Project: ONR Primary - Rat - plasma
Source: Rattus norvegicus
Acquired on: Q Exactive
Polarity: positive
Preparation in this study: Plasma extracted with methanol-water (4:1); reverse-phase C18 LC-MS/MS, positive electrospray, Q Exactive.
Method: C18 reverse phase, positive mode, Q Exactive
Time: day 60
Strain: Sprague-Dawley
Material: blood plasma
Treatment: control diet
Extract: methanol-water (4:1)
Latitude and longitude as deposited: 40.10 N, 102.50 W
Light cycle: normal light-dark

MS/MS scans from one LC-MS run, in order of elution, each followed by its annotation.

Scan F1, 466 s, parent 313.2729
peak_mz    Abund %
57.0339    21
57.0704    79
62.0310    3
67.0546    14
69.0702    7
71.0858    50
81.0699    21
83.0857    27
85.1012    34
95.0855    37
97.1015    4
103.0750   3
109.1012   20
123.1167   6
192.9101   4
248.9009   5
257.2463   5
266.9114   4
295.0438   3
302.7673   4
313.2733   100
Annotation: Composition C19H37O3+; not identified further. Class: Glycerolipids. (p = 1.00).
Peak formulas, by exact mass: 313.2733 C19H37O3+ (precursor); 123.1167 C9H15+; 109.1012 C8H13+; 97.1015 C7H13+; 95.0855 C7H11+; 85.1012 C6H13+; 83.0857 C6H11+; 81.0699 C6H9+; 71.0858 C5H11+; 69.0702 C5H9+; 67.0546 C5H7+; 57.0704 C4H9+; 57.0339 C3H5O+

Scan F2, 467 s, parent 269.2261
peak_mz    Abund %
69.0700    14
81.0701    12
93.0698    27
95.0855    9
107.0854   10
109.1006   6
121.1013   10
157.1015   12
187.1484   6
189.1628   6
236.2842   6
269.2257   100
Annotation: Composition C20H29+; not identified further. (p = 0.99).
Peak formulas, by exact mass: 269.2257 C20H29+ (precursor); 187.1484 C14H19+ loss of C6H10; 157.1015 C12H13+; 121.1013 C9H13+; 109.1006 C8H13+; 107.0854 C8H11+; 95.0855 C7H11+; 93.0698 C7H9+; 81.0701 C6H9+; 69.0700 C5H9+
Structure candidates for C20H32O2 [M+H-2H2O]+, most likely first: 13% 13-Epi-2-oxo-kolavelool, C=CC(C)(O)CCC1(C)C(C)CCC2(C)C(C)=CC(=O)CC21; 4% 2-Ketoepimanool, C=CC(C)(O)CCC1C(=C)CCC2C(C)(C)CC(=O)CC12C; 83% none of these

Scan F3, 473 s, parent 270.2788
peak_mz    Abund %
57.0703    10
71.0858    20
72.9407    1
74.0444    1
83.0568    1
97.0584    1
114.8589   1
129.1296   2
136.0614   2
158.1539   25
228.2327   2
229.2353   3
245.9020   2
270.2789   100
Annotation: Likely formula C17H35NO ([M+H]+, ion C17H36NO+). (p = 0.95).
Peak formulas, by exact mass: 270.2789 C17H36NO+ (precursor); 228.2327 C14H30NO+ loss of C3H6; 158.1539 C9H20NO+; 71.0858 C5H11+; 57.0703 C4H9+
Structure candidates for C17H35NO [M+H]+, most likely first: 28% N,N-bis(2-ethylhexyl)formamide, CCCCC(CC)CN(C=O)CC(CC)CCCC; 6% N,N-dioctylformamide, CCCCCCCCN(C=O)CCCCCCCC; 4% N-octylnonanamide, CCCCCCCCNC(=O)CCCCCCCC; 62% none of these

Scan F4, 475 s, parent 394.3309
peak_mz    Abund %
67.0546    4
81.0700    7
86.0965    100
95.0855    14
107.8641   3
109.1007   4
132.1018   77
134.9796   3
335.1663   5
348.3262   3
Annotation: FA 18:2 amide of leucine, C24H43NO3, [M+H]+ (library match).
Peak formulas, by exact mass: 348.3262 C23H42NO+ loss of CH2O2; 132.1018 C6H14NO2+; 109.1007 C8H13+; 95.0855 C7H11+; 86.0965 C5H12N+; 81.0700 C6H9+

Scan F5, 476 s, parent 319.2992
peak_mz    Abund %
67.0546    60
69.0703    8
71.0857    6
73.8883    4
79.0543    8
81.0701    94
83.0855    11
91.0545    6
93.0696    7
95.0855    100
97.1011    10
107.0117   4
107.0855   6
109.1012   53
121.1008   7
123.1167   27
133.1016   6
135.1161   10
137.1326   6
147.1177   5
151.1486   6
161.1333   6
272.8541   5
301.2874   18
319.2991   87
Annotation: Composition C22H39O+; not identified further. Class: Fatty Acyls. (p = 1.00).
Peak formulas, by exact mass: 319.2991 C22H39O+ (precursor); 161.1333 C12H17+; 151.1486 C11H19+; 147.1177 C11H15+; 137.1326 C10H17+; 135.1161 C10H15+; 133.1016 C10H13+; 123.1167 C9H15+; 121.1008 C9H13+; 109.1012 C8H13+; 107.0855 C8H11+; 97.1011 C7H13+; 95.0855 C7H11+; 93.0696 C7H9+; 91.0545 C7H7+; 83.0855 C6H11+; 81.0701 C6H9+; 79.0543 C6H7+; 71.0857 C5H11+; 69.0703 C5H9+; 67.0546 C5H7+

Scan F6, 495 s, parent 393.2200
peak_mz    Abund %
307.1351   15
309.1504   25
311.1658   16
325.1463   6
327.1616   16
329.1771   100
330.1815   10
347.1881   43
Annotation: Unknown.

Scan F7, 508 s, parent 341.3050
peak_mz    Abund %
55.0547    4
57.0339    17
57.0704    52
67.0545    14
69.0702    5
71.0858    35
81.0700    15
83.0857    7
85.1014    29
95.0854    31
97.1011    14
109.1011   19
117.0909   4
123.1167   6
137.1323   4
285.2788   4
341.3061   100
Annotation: Composition C21H41O3+; not identified further. (p = 1.00).
Peak formulas, by exact mass: 341.3061 C21H41O3+ (precursor); 285.2788 C18H37O2+ loss of C3H4O; 137.1323 C10H17+; 123.1167 C9H15+; 117.0909 C6H13O2+; 109.1011 C8H13+; 97.1011 C7H13+; 95.0854 C7H11+; 85.1014 C6H13+; 83.0857 C6H11+; 81.0700 C6H9+; 71.0858 C5H11+; 69.0702 C5H9+; 67.0545 C5H7+; 57.0704 C4H9+; 57.0339 C3H5O+; 55.0547 C4H7+

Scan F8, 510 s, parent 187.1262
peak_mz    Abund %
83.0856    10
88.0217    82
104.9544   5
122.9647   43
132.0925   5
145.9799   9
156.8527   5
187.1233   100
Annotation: Unassigned.

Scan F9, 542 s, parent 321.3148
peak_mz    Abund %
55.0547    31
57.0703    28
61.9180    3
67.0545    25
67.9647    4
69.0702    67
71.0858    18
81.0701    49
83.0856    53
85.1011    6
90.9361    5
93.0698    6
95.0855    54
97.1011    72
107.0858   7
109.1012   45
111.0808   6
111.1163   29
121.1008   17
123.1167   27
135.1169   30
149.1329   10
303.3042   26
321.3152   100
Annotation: Composition C22H41O+; not identified further. (p = 1.00).
Peak formulas, by exact mass: 321.3152 C22H41O+ (precursor); 303.3042 C22H39+ loss of H2O; 149.1329 C11H17+; 135.1169 C10H15+; 123.1167 C9H15+; 121.1008 C9H13+; 111.1163 C8H15+; 111.0808 C7H11O+; 109.1012 C8H13+; 107.0858 C8H11+; 97.1011 C7H13+; 95.0855 C7H11+; 93.0698 C7H9+; 85.1011 C6H13+; 83.0856 C6H11+; 81.0701 C6H9+; 71.0858 C5H11+; 69.0702 C5H9+; 67.0545 C5H7+; 57.0703 C4H9+; 55.0547 C4H7+

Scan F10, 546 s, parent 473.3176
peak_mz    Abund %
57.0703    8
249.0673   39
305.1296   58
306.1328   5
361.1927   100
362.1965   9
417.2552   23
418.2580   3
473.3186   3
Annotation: Likely formula C29H45O3P ([M+H]+, ion C29H46O3P+). (p = 0.94).
Peak formulas, by exact mass: 473.3186 C29H46O3P+ (precursor); 417.2552 C25H38O3P+ loss of C4H8; 361.1927 C21H30O3P+; 305.1296 C17H22O3P+; 249.0673 C13H14O3P+; 57.0703 C4H9+
Structure candidates for C29H45O3P [M+H]+, most likely first: 25% CC(C)(C)c1ccc(OP(C)(=O)Oc2ccc(C(C)(C)C)cc2C(C)(C)C)c(C(C)(C)C)c1; 14% bis(2,4-ditert-butylphenyl) methyl phosphite, COP(Oc1ccc(C(C)(C)C)cc1C(C)(C)C)Oc1ccc(C(C)(C)C)cc1C(C)(C)C; 11% Cc1cc(C(C)(C)C)c(OP(O)Oc2ccc(C(C)(C)C)cc2C(C)(C)C)c(C(C)(C)C)c1; 50% none of these

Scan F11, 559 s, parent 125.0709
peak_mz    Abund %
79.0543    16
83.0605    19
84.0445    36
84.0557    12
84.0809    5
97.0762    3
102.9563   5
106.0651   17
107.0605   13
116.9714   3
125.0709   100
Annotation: Composition C6H9N2O+; not identified further. (p = 1.00).
Peak formulas, by exact mass: 125.0709 C6H9N2O+ (precursor); 107.0605 C6H7N2+ loss of H2O; 97.0762 C5H9N2+ loss of CO; 84.0445 C4H6NO+ loss of C2H3N; 83.0605 C4H7N2+ loss of C2H2O

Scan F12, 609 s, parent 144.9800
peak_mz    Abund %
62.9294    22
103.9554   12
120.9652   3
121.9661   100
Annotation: No confident match or formula.

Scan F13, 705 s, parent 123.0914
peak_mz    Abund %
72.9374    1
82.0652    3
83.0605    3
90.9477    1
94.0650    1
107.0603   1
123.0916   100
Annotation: Composition C7H11N2+; not identified further. (p = 1.00).
Peak formulas, by exact mass: 123.0916 C7H11N2+ (precursor); 107.0603 C6H7N2+ loss of CH4; 94.0650 C6H8N+ loss of CH3N; 83.0605 C4H7N2+ loss of C3H4; 82.0652 C5H8N+ loss of C2H3N

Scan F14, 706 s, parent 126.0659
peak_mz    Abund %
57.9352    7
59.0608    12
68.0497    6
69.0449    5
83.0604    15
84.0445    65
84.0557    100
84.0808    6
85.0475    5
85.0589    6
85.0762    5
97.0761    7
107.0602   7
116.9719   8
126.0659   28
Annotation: Likely formula C5H7N3O ([M+H]+, ion C5H8N3O+). (p = 0.93).
Peak formulas, by exact mass: 126.0659 C5H8N3O+ (precursor); 84.0557 C3H6N3+ loss of C2H2O; 84.0445 C4H6NO+ loss of CH2N2; 83.0604 C4H7N2+ loss of HNCO; 69.0449 C3H5N2+ loss of C2H3NO; 68.0497 C4H6N+ loss of CH2N2O; 59.0608 C2H7N2+ loss of C3HNO
Structure candidates for C5H7N3O [M+H]+, most likely first: 42% 2-amino-4-hydroxy-6-methylpyrimidine, Cc1cc(O)nc(N)n1; 58% none of these

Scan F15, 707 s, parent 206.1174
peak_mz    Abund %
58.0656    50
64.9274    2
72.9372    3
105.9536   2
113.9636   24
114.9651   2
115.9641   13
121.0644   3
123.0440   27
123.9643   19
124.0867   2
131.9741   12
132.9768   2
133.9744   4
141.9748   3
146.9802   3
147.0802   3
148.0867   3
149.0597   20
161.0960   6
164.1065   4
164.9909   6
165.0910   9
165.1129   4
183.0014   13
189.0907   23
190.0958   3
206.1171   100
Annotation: Composition C12H16NO2+; not identified further. (p = 0.99).
Peak formulas, by exact mass: 206.1171 C12H16NO2+ (precursor); 189.0907 C12H13O2+ loss of NH3; 165.0910 C10H13O2+ loss of C2H3N; 164.1065 C10H14NO+ loss of C2H2O; 161.0960 C11H13O+ loss of CH3NO; 149.0597 C9H9O2+ loss of C3H7N; 147.0802 C10H11O+ loss of C2H5NO; 123.0440 C7H7O2+ loss of C5H9N; 121.0644 C8H9O+ loss of C4H7NO; 58.0656 C3H8N+
